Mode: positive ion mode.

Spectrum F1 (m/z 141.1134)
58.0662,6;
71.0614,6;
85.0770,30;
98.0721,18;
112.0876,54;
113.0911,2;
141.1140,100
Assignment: [M+H]+ of Methenamine (C6H12N4); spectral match. N12CN3CN(C1)CN(C3)C2. Observed at 2.0 min.

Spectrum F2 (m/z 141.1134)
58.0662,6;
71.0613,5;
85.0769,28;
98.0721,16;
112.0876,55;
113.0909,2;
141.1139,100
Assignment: [M+H]+ of Methenamine (C6H12N4); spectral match. N12CN3CN(CN(C3)C1)C2. Observed at 2.1 min.

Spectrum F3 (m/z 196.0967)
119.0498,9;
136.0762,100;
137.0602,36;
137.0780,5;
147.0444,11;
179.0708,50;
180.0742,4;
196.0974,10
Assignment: Level 2: Tyrosine methyl ester | C10H13NO3 | [M+H]+ | COC(=O)C(N)Cc1ccc(O)cc1. Observed at 2.2 min.

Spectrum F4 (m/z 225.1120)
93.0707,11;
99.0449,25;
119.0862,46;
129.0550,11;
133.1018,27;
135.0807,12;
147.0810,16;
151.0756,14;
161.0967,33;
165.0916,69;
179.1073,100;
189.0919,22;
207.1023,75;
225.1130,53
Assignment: Level 3: C12H16O4 | [M+H]+ | 7,8-dihydroxy-3,5,7-trimethyl-8,8a-dihydro-1H-isochromen-6(7H)-one or isomer | CC1=CC2=C(C)C(=O)C(C)(O)C(O)C2CO1. Observed at 2.3 min.

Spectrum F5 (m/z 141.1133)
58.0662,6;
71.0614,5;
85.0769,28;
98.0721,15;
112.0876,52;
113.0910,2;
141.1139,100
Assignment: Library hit: Methenamine; C6H12N4; [M+H]+; C1N2CN3CN1CN(C2)C3. Observed at 2.3 min.

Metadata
Acquired on: Q Exactive
Preparation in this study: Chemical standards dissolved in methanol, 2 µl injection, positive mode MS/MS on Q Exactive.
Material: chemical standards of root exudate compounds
Run type: standard
Extract: methanol
Method: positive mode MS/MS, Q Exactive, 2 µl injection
Title: Library of exudate compounds
